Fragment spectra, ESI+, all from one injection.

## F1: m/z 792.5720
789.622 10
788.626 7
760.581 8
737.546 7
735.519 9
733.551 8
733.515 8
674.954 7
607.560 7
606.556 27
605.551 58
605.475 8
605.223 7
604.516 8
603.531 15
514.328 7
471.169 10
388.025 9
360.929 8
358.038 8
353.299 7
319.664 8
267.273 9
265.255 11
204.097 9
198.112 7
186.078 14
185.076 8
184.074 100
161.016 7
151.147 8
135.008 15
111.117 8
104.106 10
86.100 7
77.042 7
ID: Likely formula C42H82NO10P ([M+H]+, ion C42H83NO10P+). Likely class: Glycerophospholipids. Observed at 471 s.
Assigned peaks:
735.519 C39H76O10P+
605.551 C39H73O4+
604.516 C34H70NO7+
603.531 C39H71O4+
198.112 C10H16NO3+
151.147 C11H19+
111.117 C8H15+
104.106 C5H14NO+

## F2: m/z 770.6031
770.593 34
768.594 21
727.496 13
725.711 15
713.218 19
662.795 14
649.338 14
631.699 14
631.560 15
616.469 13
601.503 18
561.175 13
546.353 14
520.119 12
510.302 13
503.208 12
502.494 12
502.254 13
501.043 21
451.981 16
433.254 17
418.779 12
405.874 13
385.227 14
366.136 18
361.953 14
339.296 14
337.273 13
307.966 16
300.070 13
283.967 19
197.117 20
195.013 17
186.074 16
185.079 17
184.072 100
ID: Level 3: PC O-36:3 | C44H84NO7P | [M+H]+. Sum composition; the individual chains are not resolved. Observed at 452 s.
Assigned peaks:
616.469 C34H67NO6P+
546.353 C28H53NO7P+
502.494 C34H64NO+
337.273 C21H37O3+
197.117 C11H17O3+

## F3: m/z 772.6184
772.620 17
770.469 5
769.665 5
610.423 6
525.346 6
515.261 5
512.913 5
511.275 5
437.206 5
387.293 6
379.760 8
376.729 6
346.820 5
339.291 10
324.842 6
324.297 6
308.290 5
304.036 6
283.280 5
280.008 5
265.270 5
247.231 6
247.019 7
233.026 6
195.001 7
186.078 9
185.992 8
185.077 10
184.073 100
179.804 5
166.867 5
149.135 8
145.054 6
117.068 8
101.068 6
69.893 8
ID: Lipid: PC O-36:2 (C44H86NO7P, [M+H]+). Sum composition; the individual chains are not resolved. Observed at 479 s.
Assigned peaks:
772.620 C44H87NO7P+ (precursor)
339.291 C21H39O3+

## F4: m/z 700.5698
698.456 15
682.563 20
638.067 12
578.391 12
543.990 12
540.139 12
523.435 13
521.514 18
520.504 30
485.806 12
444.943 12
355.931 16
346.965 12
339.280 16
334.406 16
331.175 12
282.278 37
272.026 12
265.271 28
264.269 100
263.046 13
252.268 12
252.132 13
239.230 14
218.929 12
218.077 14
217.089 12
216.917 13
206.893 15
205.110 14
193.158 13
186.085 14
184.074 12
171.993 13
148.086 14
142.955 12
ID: Level 3: HexCer 18:1;O2/16:0 | C40H77NO8 | [M+H]+. Observed at 654 s.
Assigned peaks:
682.563 C40H76NO7+
523.435 C32H59O5+
331.175 C16H27O7+
282.278 C18H36NO+
264.269 C18H34N+
252.268 C17H34N+
205.110 C12H15NO2+•
193.158 C13H21O+

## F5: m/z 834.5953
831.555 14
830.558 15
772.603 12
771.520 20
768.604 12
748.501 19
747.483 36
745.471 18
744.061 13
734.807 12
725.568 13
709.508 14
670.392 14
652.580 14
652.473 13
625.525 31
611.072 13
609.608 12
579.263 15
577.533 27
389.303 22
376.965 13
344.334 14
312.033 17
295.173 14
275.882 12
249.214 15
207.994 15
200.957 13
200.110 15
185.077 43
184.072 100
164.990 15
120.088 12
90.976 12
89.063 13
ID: PC 40:6, C48H84NO8P, [M+H]+; phosphatidylcholine by its class-specific fragments. Sum composition; the individual chains are not resolved. Observed at 527 s.
Assigned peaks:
772.603 C47H83NO5P+
748.501 C43H73O8P+•
709.508 C40H72NO7P+•
652.473 C37H67NO6P+
389.303 C25H41O3+

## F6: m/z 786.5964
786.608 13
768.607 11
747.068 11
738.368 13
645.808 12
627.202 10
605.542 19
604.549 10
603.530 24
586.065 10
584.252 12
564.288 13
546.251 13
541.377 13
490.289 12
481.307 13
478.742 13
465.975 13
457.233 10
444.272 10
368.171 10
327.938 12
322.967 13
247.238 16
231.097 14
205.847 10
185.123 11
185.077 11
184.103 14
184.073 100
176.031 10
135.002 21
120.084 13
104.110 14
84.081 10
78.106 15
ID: Level 3: PC 36:2 | C44H84NO8P | [M+H]+. Only the total of carbons and double bonds is known. Observed at 375 s.
Assigned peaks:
786.608 C44H85NO8P+ (precursor)
490.289 C24H45NO7P+
444.272 C19H43NO8P+
176.031 C2H11NO6P+
84.081 C5H10N+

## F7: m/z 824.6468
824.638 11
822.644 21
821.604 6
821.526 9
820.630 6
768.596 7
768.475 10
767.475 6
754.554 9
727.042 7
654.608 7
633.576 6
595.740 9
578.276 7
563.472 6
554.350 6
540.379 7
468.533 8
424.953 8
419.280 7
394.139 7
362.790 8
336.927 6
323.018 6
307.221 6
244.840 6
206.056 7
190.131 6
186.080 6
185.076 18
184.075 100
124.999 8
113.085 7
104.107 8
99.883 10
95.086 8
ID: Level 3: PC O-40:4 | C48H90NO7P | [M+H]+. Observed at 564 s.
Assigned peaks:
540.379 C30H55NO5P+
124.999 C2H6O4P+
104.107 C5H14NO+
95.086 C7H11+

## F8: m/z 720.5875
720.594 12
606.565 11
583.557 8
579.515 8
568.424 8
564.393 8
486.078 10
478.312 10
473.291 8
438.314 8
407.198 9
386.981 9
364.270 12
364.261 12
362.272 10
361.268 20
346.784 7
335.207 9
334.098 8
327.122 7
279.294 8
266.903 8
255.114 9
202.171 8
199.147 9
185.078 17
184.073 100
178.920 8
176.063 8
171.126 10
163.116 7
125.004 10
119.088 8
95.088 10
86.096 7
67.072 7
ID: [M+H]+ of PC O-32:0, C40H82NO7P (rule-based lipid annotation). Observed at 580 s.
Assigned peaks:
720.594 C40H83NO7P+ (precursor)
364.261 C18H39NO4P+
255.114 C13H20O3P+
86.096 C5H12N+

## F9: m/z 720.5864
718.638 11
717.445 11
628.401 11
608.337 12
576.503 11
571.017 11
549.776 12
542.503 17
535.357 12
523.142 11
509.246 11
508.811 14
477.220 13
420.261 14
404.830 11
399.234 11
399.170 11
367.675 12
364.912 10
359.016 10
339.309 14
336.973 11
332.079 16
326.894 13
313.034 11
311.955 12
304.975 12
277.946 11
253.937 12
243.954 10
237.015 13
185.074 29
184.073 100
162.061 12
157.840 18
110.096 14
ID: Lipid: PC O-32:0 (C40H82NO7P, [M+H]+). Sum composition; the individual chains are not resolved. Observed at 478 s.
Assigned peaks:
110.096 C7H12N+

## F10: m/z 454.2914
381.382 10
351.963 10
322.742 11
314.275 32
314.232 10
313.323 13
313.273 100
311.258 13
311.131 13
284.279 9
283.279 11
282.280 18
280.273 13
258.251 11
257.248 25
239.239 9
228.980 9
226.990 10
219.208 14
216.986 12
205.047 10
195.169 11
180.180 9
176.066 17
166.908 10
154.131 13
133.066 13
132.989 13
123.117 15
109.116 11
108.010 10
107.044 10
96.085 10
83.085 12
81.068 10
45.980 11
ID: Lipid: LPE 16:0 (C21H44NO7P, [M+H]+). The spectrum gives chain length, not branching or attachment site. Observed at 396 s.
Assigned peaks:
314.232 C17H32NO4+
313.273 C19H37O3+
311.258 C19H35O3+
282.280 C18H36NO+
257.248 C16H33O2+
205.047 C4H14O7P+
123.117 C9H15+
83.085 C6H11+

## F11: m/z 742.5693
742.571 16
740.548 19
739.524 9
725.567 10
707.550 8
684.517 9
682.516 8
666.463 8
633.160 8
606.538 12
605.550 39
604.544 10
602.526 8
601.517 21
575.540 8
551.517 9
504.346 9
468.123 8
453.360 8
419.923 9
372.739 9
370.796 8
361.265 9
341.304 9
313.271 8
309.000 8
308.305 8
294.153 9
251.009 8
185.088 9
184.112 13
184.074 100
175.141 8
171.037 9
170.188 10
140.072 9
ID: ether phosphatidylcholine; PC O-34:3; C42H80NO7P; [M+H]+. Observed at 527 s.
Assigned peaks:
742.571 C42H81NO7P+ (precursor)
682.516 C39H73NO6P+
605.550 C39H73O4+
604.544 C35H75NO4P+
602.526 C35H73NO4P+
601.517 C39H69O4+
575.540 C38H71O3+
551.517 C39H67O+
504.346 C26H51NO6P+
341.304 C21H41O3+
184.112 C13H14N+

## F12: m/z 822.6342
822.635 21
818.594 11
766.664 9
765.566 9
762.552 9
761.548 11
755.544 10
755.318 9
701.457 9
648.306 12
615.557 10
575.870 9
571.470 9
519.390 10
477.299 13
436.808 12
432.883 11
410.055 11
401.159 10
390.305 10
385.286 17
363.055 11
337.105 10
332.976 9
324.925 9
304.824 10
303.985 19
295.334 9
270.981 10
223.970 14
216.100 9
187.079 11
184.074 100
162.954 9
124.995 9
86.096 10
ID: ether phosphatidylcholine; PC O-40:5; C48H88NO7P; [M+H]+. Sum composition; the individual chains are not resolved. Observed at 552 s.
Assigned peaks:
822.635 C48H89NO7P+ (precursor)
571.470 C37H63O4+
477.299 C24H46O7P+
385.286 C22H42O3P+
295.334 C21H43+
216.100 C6H19NO5P+
86.096 C5H12N+

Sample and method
Organism: Homo sapiens
Mass spectrometer: maXis
Method: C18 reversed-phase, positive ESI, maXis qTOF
Material: sputum
Title: Cross Sectional CF Sputum Samples
Accession: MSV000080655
